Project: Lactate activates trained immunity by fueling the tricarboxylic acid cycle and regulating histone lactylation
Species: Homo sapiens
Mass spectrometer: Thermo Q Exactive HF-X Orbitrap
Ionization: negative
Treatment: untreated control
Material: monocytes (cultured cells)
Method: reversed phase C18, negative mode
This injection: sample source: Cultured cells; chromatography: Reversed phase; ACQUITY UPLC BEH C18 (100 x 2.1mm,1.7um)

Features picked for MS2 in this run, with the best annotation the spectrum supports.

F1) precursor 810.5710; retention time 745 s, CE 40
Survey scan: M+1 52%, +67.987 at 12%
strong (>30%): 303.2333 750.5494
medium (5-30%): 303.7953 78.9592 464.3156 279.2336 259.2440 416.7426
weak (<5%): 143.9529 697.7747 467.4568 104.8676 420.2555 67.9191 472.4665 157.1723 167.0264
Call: C45H81NO9P-; most likely C44H80NO7P as [M+HCOO]-. No structure assigned.
Peak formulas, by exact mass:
- 78.9592 O3P-
- 259.2440 C19H31-
- 279.2336 C18H31O2-
- 303.2333 C20H31O2-
- 420.2555 C27H34NO3-
- 464.3156 C23H47NO6P-
- 750.5494 C43H77NO7P- (C2H4O2 lost)

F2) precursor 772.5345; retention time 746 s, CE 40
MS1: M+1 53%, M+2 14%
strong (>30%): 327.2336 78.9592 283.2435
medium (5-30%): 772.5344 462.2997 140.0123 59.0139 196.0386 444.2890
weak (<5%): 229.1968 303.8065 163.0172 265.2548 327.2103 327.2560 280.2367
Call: Ion formula C45H75NO7P-; adduct and structure open. Class: Glycerophospholipids.
Peak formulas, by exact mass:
- 59.0139 C2H3O2-
- 78.9592 O3P-
- 140.0123 C2H7NO4P-
- 196.0386 C5H11NO5P-
- 229.1968 C17H25-
- 283.2435 C21H31-
- 327.2336 C22H31O2-
- 444.2890 C23H43NO5P-
- 462.2997 C23H45NO6P-
- 772.5344 precursor

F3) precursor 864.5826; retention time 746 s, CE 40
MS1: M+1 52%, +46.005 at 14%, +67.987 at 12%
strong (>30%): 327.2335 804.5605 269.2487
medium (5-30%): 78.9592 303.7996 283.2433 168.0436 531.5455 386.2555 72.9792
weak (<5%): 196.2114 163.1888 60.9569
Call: [M+HCOO]- of PC 17:0_22:6, C47H82NO8P (rule-based lipid annotation).
Peak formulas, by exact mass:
- 78.9592 O3P-
- 168.0436 C4H11NO4P-
- 269.2487 C17H33O2-
- 283.2433 C21H31-
- 327.2335 C22H31O2-
- 386.2555 C20H36NO6-

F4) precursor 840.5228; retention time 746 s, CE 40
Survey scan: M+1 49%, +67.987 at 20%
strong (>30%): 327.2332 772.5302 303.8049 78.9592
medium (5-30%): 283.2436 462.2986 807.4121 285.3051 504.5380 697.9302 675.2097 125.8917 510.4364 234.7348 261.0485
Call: [M-H+HCOONa]- of PE O-40:8, C45H76NO7P. This ion alone may not settle the call.
Peak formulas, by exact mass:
- 78.9592 O3P-
- 283.2436 C21H31-
- 327.2332 C22H31O2-

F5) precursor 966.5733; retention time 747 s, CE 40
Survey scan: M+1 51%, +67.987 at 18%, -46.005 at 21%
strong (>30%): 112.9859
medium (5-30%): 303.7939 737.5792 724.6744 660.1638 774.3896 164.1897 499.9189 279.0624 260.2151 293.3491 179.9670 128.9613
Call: No confident match or formula.

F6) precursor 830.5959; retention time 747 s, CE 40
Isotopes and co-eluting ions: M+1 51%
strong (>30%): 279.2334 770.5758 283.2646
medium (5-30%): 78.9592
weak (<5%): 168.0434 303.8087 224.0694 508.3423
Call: Head-group and chain ions give phosphatidylcholine: PC 18:0_18:2, C44H84NO8P, [M+HCOO]-.
Peak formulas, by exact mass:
- 78.9592 O3P-
- 168.0434 C4H11NO4P-
- 279.2334 C18H31O2-
- 283.2646 C18H35O2-
- 770.5758 C43H81NO8P- (C2H4O2 lost)

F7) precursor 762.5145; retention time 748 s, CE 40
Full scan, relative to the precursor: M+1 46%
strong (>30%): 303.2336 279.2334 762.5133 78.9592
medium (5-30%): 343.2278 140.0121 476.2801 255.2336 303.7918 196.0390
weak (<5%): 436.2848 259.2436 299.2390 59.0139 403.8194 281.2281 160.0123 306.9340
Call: Lipid: PE 18:2_20:4 (C43H74NO8P, [M-H]-).
Peak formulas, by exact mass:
- 78.9592 O3P-
- 140.0121 C2H7NO4P-
- 196.0390 C5H11NO5P-
- 255.2336 C16H31O2-
- 259.2436 C19H31-
- 279.2334 C18H31O2-
- 299.2390 C21H31O-
- 303.2336 C20H31O2-
- 476.2801 C23H43NO7P-
- 762.5133 precursor

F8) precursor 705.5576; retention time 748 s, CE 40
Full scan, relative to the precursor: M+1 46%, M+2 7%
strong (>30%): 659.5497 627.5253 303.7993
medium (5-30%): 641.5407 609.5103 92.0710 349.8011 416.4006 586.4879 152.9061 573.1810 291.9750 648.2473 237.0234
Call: Unknown.

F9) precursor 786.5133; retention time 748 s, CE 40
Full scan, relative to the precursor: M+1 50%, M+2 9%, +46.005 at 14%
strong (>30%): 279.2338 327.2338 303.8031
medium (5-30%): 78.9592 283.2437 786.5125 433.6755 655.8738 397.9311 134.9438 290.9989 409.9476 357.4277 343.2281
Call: C45H73NO8P-; most likely C45H74NO8P as [M-H]-. No structure assigned. Class: Glycerophospholipids.
Peak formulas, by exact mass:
- 78.9592 O3P-
- 279.2338 C18H31O2-
- 283.2437 C21H31-
- 327.2338 C22H31O2-
- 343.2281 C22H31O3-
- 786.5125 precursor

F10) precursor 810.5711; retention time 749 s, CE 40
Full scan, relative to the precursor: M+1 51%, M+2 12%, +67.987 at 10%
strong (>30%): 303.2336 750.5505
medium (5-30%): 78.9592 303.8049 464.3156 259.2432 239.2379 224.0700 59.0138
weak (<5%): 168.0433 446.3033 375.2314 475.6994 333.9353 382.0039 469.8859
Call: C45H81NO9P-; most likely C44H80NO7P as [M+HCOO]-. No structure assigned. Class: Glycerophospholipids.
Peak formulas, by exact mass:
- 59.0138 C2H3O2-
- 78.9592 O3P-
- 168.0433 C4H11NO4P-
- 224.0700 C7H15NO5P-
- 239.2379 C16H31O-
- 259.2432 C19H31-
- 303.2336 C20H31O2-
- 464.3156 C23H47NO6P-

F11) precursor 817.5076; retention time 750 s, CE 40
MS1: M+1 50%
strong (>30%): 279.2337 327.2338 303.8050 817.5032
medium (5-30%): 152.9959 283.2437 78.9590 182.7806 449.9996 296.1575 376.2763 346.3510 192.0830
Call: Fragments are those of a phosphatidylglycerol (or its isomer BMP). Mass fits PG 18:2_22:6, C46H75O10P, as [M-H]-.
Peak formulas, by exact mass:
- 78.9590 O3P-
- 152.9959 C3H6O5P-
- 279.2337 C18H31O2-
- 283.2437 C21H31-
- 296.1575 C23H20-•
- 327.2338 C22H31O2-
- 817.5032 precursor

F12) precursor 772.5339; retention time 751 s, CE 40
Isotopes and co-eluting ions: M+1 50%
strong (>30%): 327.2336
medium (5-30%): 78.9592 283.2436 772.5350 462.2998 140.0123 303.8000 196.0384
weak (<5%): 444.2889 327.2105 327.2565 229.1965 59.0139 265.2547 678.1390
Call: Ion formula C45H75NO7P-; adduct and structure open. Class: Glycerophospholipids.
Peak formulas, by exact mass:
- 78.9592 O3P-
- 140.0123 C2H7NO4P-
- 196.0384 C5H11NO5P-
- 283.2436 C21H31-
- 327.2336 C22H31O2-
- 462.2998 C23H45NO6P-
- 772.5350 precursor

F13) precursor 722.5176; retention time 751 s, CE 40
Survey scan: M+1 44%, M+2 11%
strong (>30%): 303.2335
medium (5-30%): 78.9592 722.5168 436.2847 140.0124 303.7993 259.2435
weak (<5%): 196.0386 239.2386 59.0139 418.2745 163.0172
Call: C41H73NO7P-; most likely C41H74NO7P as [M-H]-. No structure assigned. Class: Glycerophospholipids.
Peak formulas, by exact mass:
- 78.9592 O3P-
- 140.0124 C2H7NO4P-
- 196.0386 C5H11NO5P-
- 239.2386 C16H31O-
- 259.2435 C19H31-
- 303.2335 C20H31O2-
- 436.2847 C21H43NO6P-
- 722.5168 precursor

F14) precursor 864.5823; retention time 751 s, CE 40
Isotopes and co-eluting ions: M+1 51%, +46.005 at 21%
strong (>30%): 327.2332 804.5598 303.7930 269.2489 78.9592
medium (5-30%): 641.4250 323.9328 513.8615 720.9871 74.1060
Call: Lipid: PC 17:0_22:6 (C47H82NO8P, [M+HCOO]-). Double-bond positions are not determined.
Peak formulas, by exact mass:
- 78.9592 O3P-
- 269.2489 C17H33O2-
- 327.2332 C22H31O2-
- 804.5598 C46H79NO8P- (C2H4O2 lost)

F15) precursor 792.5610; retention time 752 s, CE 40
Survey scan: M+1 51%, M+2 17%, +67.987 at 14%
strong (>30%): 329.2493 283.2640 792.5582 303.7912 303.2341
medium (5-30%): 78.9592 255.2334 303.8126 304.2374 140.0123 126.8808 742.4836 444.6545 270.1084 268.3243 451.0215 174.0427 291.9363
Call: PE 18:0_22:5, C45H80NO8P, [M-H]-; phosphatidylethanolamine by its class-specific fragments.
Peak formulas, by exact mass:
- 78.9592 O3P-
- 140.0123 C2H7NO4P-
- 255.2334 C16H31O2-
- 283.2640 C18H35O2-
- 303.2341 C20H31O2-
- 329.2493 C22H33O2-
- 792.5582 precursor

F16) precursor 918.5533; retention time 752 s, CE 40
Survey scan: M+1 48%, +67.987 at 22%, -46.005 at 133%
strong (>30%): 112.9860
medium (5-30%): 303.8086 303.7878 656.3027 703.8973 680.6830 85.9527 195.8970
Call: Ion formula C48H82NNaO12P-; adduct and structure open. This ion alone may not settle the call.
Peak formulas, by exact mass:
- 112.9860 C2H2NaO4-

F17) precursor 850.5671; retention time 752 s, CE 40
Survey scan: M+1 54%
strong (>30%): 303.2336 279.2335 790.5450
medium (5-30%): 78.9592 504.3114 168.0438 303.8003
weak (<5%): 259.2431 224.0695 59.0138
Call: [M+HCOO]- of PC 18:2_20:4, C46H80NO8P (rule-based lipid annotation).
Peak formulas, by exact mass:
- 78.9592 O3P-
- 168.0438 C4H11NO4P-
- 224.0695 C7H15NO5P-
- 259.2431 C19H31-
- 279.2335 C18H31O2-
- 303.2336 C20H31O2-
- 504.3114 C25H47NO7P-

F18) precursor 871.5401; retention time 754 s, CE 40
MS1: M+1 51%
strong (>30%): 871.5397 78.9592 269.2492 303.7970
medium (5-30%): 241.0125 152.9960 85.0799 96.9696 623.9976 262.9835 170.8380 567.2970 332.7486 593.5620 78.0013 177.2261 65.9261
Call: [M-H]- of PI 37:4, C46H81O13P.
Peak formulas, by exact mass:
- 78.9592 O3P-
- 96.9696 H2O4P-
- 152.9960 C3H6O5P-
- 241.0125 C6H10O8P-
- 269.2492 C17H33O2-
- 567.2970 C26H48O11P-
- 871.5397 precursor

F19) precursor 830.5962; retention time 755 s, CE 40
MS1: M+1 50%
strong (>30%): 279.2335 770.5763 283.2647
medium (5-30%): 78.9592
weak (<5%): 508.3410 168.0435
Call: [M+HCOO]- of PC 18:0_18:2, C44H84NO8P (rule-based lipid annotation).
Peak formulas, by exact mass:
- 78.9592 O3P-
- 279.2335 C18H31O2-
- 283.2647 C18H35O2-

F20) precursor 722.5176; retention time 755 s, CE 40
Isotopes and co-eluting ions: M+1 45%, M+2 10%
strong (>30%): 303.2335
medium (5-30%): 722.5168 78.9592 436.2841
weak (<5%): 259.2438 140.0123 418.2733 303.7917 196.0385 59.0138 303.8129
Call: C41H73NO7P-; most likely C41H74NO7P as [M-H]-. No structure assigned.
Peak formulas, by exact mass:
- 78.9592 O3P-
- 259.2438 C19H31-
- 303.2335 C20H31O2-
- 436.2841 C21H43NO6P-
- 722.5168 precursor

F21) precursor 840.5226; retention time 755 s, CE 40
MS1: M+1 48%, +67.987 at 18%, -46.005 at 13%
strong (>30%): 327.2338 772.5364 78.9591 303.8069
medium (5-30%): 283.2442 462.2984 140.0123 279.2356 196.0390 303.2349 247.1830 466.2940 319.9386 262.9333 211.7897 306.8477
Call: Ion formula C46H76NNaO9P-; adduct and structure open. Class: Glycerophospholipids. This ion alone may not settle the call.
Peak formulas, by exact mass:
- 78.9591 O3P-
- 283.2442 C21H31-
- 303.2349 C20H31O2-
- 327.2338 C22H31O2-

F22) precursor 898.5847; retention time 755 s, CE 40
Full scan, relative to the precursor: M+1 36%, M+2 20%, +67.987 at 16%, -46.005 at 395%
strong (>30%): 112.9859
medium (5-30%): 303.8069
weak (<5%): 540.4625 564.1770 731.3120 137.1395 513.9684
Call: Ion formula C46H86NNaO12P-; adduct and structure open. This ion alone may not settle the call.
Peak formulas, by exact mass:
- 112.9859 C2H2NaO4-

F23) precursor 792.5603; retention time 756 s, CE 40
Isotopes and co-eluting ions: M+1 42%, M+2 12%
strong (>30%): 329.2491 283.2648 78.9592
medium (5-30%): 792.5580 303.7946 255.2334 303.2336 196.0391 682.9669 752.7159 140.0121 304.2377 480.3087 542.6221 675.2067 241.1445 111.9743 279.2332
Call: [M-H]- of PE 18:0_22:5, C45H80NO8P (rule-based lipid annotation).
Peak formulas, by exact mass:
- 78.9592 O3P-
- 140.0121 C2H7NO4P-
- 196.0391 C5H11NO5P-
- 241.1445 C13H21O4-
- 255.2334 C16H31O2-
- 279.2332 C18H31O2-
- 283.2648 C18H35O2-
- 303.2336 C20H31O2-
- 329.2491 C22H33O2-
- 480.3087 C23H47NO7P-
- 792.5580 precursor

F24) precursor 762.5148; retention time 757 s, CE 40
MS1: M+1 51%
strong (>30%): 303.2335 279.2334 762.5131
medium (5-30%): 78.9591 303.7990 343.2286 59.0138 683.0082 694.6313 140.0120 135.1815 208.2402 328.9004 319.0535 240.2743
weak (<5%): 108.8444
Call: Lipid: PE 18:2_20:4 (C43H74NO8P, [M-H]-).
Peak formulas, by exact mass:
- 59.0138 C2H3O2-
- 78.9591 O3P-
- 140.0120 C2H7NO4P-
- 279.2334 C18H31O2-
- 303.2335 C20H31O2-
- 319.0535 C19H12O3P-
- 343.2286 C22H31O3-
- 762.5131 precursor

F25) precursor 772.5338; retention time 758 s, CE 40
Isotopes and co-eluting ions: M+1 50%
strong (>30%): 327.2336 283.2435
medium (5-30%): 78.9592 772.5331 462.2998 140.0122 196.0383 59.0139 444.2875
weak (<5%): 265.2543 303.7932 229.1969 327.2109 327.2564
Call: Ion formula C45H75NO7P-; adduct and structure open. Class: Glycerophospholipids.
Peak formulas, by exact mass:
- 59.0139 C2H3O2-
- 78.9592 O3P-
- 140.0122 C2H7NO4P-
- 196.0383 C5H11NO5P-
- 265.2543 C18H33O-
- 283.2435 C21H31-
- 327.2336 C22H31O2-
- 444.2875 C23H43NO5P-
- 462.2998 C23H45NO6P-
- 772.5331 precursor

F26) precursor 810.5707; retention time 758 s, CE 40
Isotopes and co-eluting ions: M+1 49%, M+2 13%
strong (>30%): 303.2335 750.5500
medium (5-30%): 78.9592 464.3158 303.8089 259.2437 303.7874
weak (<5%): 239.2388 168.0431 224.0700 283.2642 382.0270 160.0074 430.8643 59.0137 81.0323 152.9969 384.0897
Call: C45H81NO9P-; most likely C44H80NO7P as [M+HCOO]-. No structure assigned. Class: Glycerophospholipids.
Peak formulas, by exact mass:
- 78.9592 O3P-
- 239.2388 C16H31O-
- 259.2437 C19H31-
- 303.2335 C20H31O2-
- 464.3158 C23H47NO6P-

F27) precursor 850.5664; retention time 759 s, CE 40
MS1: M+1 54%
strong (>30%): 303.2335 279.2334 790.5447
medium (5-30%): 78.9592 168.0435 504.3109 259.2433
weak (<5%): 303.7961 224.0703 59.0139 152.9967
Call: PC 18:2_20:4, C46H80NO8P, [M+HCOO]-; phosphatidylcholine by its class-specific fragments.
Peak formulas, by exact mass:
- 78.9592 O3P-
- 168.0435 C4H11NO4P-
- 259.2433 C19H31-
- 279.2334 C18H31O2-
- 303.2335 C20H31O2-
- 504.3109 C25H47NO7P-

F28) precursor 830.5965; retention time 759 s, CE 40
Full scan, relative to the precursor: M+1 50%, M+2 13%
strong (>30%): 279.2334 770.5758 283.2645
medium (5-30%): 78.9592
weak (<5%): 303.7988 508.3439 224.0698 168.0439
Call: Lipid: PC 18:0_18:2 (C44H84NO8P, [M+HCOO]-).
Peak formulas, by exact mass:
- 78.9592 O3P-
- 279.2334 C18H31O2-
- 283.2645 C18H35O2-
- 770.5758 C43H81NO8P- (C2H4O2 lost)

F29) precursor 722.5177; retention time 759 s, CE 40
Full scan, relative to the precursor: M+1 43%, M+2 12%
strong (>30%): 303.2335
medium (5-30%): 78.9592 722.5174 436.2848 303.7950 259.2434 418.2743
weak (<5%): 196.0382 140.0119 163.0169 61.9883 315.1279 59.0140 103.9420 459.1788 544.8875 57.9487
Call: C41H73NO7P-; most likely C41H74NO7P as [M-H]-. No structure assigned. Class: Glycerophospholipids.
Peak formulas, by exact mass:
- 78.9592 O3P-
- 196.0382 C5H11NO5P-
- 259.2434 C19H31-
- 303.2335 C20H31O2-
- 418.2743 C21H41NO5P-
- 436.2848 C21H43NO6P-
- 722.5174 precursor
